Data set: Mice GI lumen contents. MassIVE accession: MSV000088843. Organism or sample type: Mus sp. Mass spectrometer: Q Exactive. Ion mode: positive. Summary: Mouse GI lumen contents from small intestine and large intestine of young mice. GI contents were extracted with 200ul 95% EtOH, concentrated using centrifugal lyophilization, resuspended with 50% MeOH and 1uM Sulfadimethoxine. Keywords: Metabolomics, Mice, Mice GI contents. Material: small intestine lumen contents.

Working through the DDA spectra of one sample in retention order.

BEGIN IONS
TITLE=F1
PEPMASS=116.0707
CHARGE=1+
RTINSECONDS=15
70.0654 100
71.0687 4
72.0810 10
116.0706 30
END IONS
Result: Ion formula C5H10NO2+; adduct and structure open. Likely class: Carboxylic acids and derivatives. May be an in-source fragment. Estimated probability 1.00.
Annotated peaks: 70.0654 = C4H8N+; 72.0810 = C4H10N+; 116.0706 = C5H10NO2+ (precursor)

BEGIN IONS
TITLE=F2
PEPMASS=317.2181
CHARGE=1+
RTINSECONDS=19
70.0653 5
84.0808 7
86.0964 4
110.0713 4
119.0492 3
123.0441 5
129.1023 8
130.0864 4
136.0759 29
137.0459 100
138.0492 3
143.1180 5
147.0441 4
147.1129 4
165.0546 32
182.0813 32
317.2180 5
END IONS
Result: Likely formula C14H28N4O4 ([M+H]+, ion C14H29N4O4+). Likely class: Polypeptides. Estimated probability 0.96.
Possible structures for C14H28N4O4 [M+H]+ (probability): glycylisoleucyllysine, CCC(C)C(NC(=O)CN)C(=O)NC(CCCCN)C(=O)O, p=0.06; leucylglycyllysine, CC(C)CC(N)C(=O)NCC(=O)NC(CCCCN)C(=O)O, p=0.03; isoleucylglycyllysine, CCC(C)C(N)C(=O)NCC(=O)NC(CCCCN)C(=O)O, p=0.03; none of these, p=0.88
Annotated peaks: 70.0653 = C4H8N+; 84.0808 = C5H10N+; 123.0441 = C7H7O2+; 129.1023 = C6H13N2O+; 136.0759 = C8H10NO+; 137.0459 = C5H5N4O+; 143.1180 = C7H15N2O+; 147.0441 = C9H7O2+; 147.1129 = C6H15N2O2+; 165.0546 = C9H9O3+; 317.2180 = C14H29N4O4+ (precursor)

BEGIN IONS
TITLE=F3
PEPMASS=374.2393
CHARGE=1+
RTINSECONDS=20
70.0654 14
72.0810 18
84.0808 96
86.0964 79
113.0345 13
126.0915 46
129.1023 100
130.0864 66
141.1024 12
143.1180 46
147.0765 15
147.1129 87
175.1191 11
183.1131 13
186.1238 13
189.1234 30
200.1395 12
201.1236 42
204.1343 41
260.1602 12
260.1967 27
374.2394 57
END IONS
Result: Likely formula C16H31N5O5 ([M+H]+, ion C16H32N5O5+). Estimated probability 0.96.
Possible structures for C16H31N5O5 [M+H]+ (probability): CC(C)CC(NC(=O)CN)C(=O)NCC(=O)NC(CCCCN)C(=O)O (in silico), p=0.19; none of these, p=0.81
Annotated peaks: 70.0654 = C4H8N+; 72.0810 = C4H10N+; 84.0808 = C5H10N+; 86.0964 = C5H12N+; 113.0345 = C4H5N2O2+; 126.0915 = C7H12NO+; 129.1023 = C6H13N2O+; 130.0864 = C6H12NO2+; 141.1024 = C7H13N2O+; 143.1180 = C7H15N2O+; 147.0765 = C5H11N2O3+; 147.1129 = C6H15N2O2+; 175.1191 = C6H15N4O2+; 183.1131 = C9H15N2O2+; 186.1238 = C8H16N3O2+; 189.1234 = C8H17N2O3+; 200.1395 = C9H18N3O2+; 201.1236 = C9H17N2O3+; 204.1343 = C8H18N3O3+; 260.1602 = C11H22N3O4+; 260.1967 = C12H26N3O3+; 374.2394 = C16H32N5O5+ (precursor)

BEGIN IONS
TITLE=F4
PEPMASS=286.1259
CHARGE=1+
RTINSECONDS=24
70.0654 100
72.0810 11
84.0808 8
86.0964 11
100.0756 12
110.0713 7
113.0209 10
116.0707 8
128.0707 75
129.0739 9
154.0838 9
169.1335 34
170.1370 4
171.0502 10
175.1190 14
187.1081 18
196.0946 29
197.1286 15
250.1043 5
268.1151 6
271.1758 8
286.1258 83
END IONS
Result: Likely formula C11H21NO6 ([M+Na]+, ion C11H21NNaO6+). Likely class: Carboxylic acids and derivatives. This ion alone may not settle the call. Estimated probability 0.92.
Annotated peaks: 70.0654 = C4H8N+; 72.0810 = C4H10N+; 84.0808 = C5H10N+; 86.0964 = C5H12N+; 100.0756 = C5H10NO+; 113.0209 = C3H6NaO3+; 116.0707 = C5H10NO2+; 128.0707 = C6H10NO2+; 154.0838 = C6H13NNaO2+; 196.0946 = C8H15NNaO3+; 268.1151 = C11H19NNaO5+; 286.1258 = C11H21NNaO6+ (precursor)

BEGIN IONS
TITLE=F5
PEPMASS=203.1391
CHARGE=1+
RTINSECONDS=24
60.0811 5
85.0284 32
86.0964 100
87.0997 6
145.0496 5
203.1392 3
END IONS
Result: Best ion formula, uncertain: C9H19N2O3+. Likely class: Carboxylic acids and derivatives. Estimated probability 0.73.
Annotated peaks: 60.0811 = C3H10N+; 85.0284 = C4H5O2+; 86.0964 = C5H12N+; 203.1392 = C9H19N2O3+ (precursor)

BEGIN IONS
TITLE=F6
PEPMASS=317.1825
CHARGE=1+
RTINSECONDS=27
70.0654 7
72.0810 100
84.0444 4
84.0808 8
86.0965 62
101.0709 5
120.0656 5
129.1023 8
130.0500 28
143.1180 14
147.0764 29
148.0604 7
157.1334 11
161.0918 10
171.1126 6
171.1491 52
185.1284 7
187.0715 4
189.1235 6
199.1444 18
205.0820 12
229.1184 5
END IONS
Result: Likely formula C13H24N4O5 ([M+H]+, ion C13H25N4O5+). Estimated probability 0.98.
Annotated peaks: 70.0654 = C4H8N+; 72.0810 = C4H10N+; 84.0444 = C4H6NO+; 84.0808 = C5H10N+; 86.0965 = C5H12N+; 101.0709 = C4H9N2O+; 120.0656 = C4H10NO3+; 129.1023 = C6H13N2O+; 130.0500 = C5H8NO3+; 143.1180 = C7H15N2O+; 147.0764 = C5H11N2O3+; 148.0604 = C5H10NO4+; 157.1334 = C8H17N2O+; 161.0918 = C6H13N2O3+; 171.1126 = C8H15N2O2+; 171.1491 = C9H19N2O+; 185.1284 = C9H17N2O2+; 187.0715 = C7H11N2O4+; 189.1235 = C8H17N2O3+; 199.1444 = C10H19N2O2+; 205.0820 = C7H13N2O5+; 229.1184 = C10H17N2O4+

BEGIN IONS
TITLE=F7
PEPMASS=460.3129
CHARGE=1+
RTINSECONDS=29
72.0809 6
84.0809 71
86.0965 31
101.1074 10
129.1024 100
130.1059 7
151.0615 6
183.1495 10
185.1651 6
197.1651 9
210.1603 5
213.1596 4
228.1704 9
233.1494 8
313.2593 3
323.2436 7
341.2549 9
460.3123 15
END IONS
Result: Likely formula C21H41N5O6 ([M+H]+, ion C21H42N5O6+). Estimated probability 0.93.
Possible structures for C21H41N5O6 [M+H]+ (probability): CC(C)CC(NC(=O)C(NC(=O)C(N)CCCCN)C(C)C)C(=O)NC(C(=O)O)C(C)O (in silico), p=0.08; CCC(C)C(NC(=O)C(NC(=O)C(N)CCCCN)C(C)C)C(=O)NC(C(=O)O)C(C)O (in silico), p=0.03; none of these, p=0.89
Annotated peaks: 72.0809 = C4H10N+; 84.0809 = C5H10N+; 86.0965 = C5H12N+; 101.1074 = C5H13N2+; 129.1024 = C6H13N2O+; 151.0615 = C6H7N4O+; 183.1495 = C10H19N2O+; 185.1651 = C10H21N2O+; 197.1651 = C11H21N2O+; 210.1603 = C11H20N3O+; 213.1596 = C11H21N2O2+; 228.1704 = C11H22N3O2+; 233.1494 = C10H21N2O4+; 341.2549 = C17H33N4O3+; 460.3123 = C21H42N5O6+ (precursor)

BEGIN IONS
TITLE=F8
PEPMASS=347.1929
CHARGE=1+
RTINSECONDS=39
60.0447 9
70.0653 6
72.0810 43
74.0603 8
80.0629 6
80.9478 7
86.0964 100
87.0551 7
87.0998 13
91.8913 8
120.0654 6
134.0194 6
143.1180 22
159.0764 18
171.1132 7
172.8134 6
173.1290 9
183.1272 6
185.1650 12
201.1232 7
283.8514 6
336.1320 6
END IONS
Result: Likely formula C14H26N4O6 ([M+H]+, ion C14H27N4O6+). Estimated probability 0.93.
Annotated peaks: 60.0447 = C2H6NO+; 70.0653 = C4H8N+; 72.0810 = C4H10N+; 74.0603 = C3H8NO+; 86.0964 = C5H12N+; 87.0551 = C3H7N2O+; 120.0654 = C4H10NO3+; 143.1180 = C7H15N2O+; 159.0764 = C6H11N2O3+; 171.1132 = C8H15N2O2+; 173.1290 = C8H17N2O2+; 185.1650 = C10H21N2O+; 201.1232 = C9H17N2O3+

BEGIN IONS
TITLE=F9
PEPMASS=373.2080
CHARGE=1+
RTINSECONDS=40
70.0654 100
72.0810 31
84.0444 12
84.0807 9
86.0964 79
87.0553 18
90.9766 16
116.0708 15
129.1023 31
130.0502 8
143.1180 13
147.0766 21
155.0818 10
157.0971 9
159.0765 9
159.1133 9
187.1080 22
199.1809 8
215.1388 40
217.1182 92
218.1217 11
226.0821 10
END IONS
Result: Likely formula C16H28N4O6 ([M+H]+, ion C16H29N4O6+). Estimated probability 0.98.
Annotated peaks: 70.0654 = C4H8N+; 72.0810 = C4H10N+; 84.0444 = C4H6NO+; 84.0807 = C5H10N+; 86.0964 = C5H12N+; 87.0553 = C3H7N2O+; 116.0708 = C5H10NO2+; 129.1023 = C6H13N2O+; 130.0502 = C5H8NO3+; 143.1180 = C7H15N2O+; 147.0766 = C5H11N2O3+; 155.0818 = C7H11N2O2+; 157.0971 = C7H13N2O2+; 159.0765 = C6H11N2O3+; 159.1133 = C7H15N2O2+; 187.1080 = C8H15N2O3+; 199.1809 = C11H23N2O+; 215.1388 = C10H19N2O3+; 217.1182 = C9H17N2O4+; 226.0821 = C9H12N3O4+

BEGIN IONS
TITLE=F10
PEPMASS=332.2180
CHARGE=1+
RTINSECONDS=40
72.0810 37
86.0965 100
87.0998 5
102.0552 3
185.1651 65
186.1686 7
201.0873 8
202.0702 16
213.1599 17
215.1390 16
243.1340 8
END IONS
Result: Likely formula C15H29N3O5 ([M+H]+, ion C15H30N3O5+). Estimated probability 0.98.
Possible structures for C15H29N3O5 [M+H]+ (probability): Leu-Val-Thr, CC(C)CC(N)C(=O)NC(C(=O)NC(C(=O)O)C(C)O)C(C)C, p=0.09; Ile-Val-Thr, CCC(C)C(N)C(=O)NC(C(=O)NC(C(=O)O)C(C)O)C(C)C, p=0.03; none of these, p=0.88
Annotated peaks: 72.0810 = C4H10N+; 86.0965 = C5H12N+; 185.1651 = C10H21N2O+; 201.0873 = C8H13N2O4+; 202.0702 = C8H12NO5+; 213.1599 = C11H21N2O2+; 215.1390 = C10H19N2O3+; 243.1340 = C11H19N2O4+

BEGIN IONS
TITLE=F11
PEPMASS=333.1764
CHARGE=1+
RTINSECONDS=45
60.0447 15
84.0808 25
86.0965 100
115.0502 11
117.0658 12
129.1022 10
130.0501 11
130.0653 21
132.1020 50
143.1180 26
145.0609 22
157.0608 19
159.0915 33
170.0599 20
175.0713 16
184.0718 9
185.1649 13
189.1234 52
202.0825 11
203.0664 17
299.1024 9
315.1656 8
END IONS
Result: Likely formula C13H24N4O6 ([M+H]+, ion C13H25N4O6+). Likely class: Polypeptides. Estimated probability 0.97.
Possible structures for C13H24N4O6 [M+H]+ (probability): Gly-Ser-Gly-Leu, CC(C)CC(NC(=O)CNC(=O)C(CO)NC(=O)CN)C(=O)O, p=0.11; CC(C)CC(NC(=O)CNC(=O)CNC(=O)C(N)CO)C(=O)O (in silico), p=0.11; CCC(C)C(NC(=O)CNC(=O)CNC(=O)C(N)CO)C(=O)O (in silico), p=0.06; none of these, p=0.72
Annotated peaks: 60.0447 = C2H6NO+; 84.0808 = C5H10N+; 86.0965 = C5H12N+; 115.0502 = C4H7N2O2+; 117.0658 = C4H9N2O2+; 129.1022 = C6H13N2O+; 130.0501 = C5H8NO3+; 130.0653 = C9H8N+; 132.1020 = C6H14NO2+; 143.1180 = C7H15N2O+; 145.0609 = C5H9N2O3+; 157.0608 = C6H9N2O3+; 159.0915 = C10H11N2+; 170.0599 = C11H8NO+; 175.0713 = C6H11N2O4+; 184.0718 = C7H10N3O3+; 185.1649 = C10H21N2O+; 189.1234 = C8H17N2O3+; 202.0825 = C7H12N3O4+; 203.0664 = C7H11N2O5+; 315.1656 = C13H23N4O5+

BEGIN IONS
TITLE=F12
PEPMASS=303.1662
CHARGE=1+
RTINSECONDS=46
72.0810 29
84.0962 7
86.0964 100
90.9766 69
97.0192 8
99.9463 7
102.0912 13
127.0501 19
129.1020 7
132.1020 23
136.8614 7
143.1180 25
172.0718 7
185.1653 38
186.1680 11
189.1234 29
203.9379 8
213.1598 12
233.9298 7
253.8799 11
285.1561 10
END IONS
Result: Likely formula C12H22N4O5 ([M+H]+, ion C12H23N4O5+). Estimated probability 0.95.
Annotated peaks: 72.0810 = C4H10N+; 86.0964 = C5H12N+; 102.0912 = C5H12NO+; 127.0501 = C5H7N2O2+; 129.1020 = C6H13N2O+; 132.1020 = C6H14NO2+; 143.1180 = C7H15N2O+; 172.0718 = C6H10N3O3+; 185.1653 = C10H21N2O+; 189.1234 = C8H17N2O3+; 213.1598 = C11H21N2O2+; 285.1561 = C12H21N4O4+
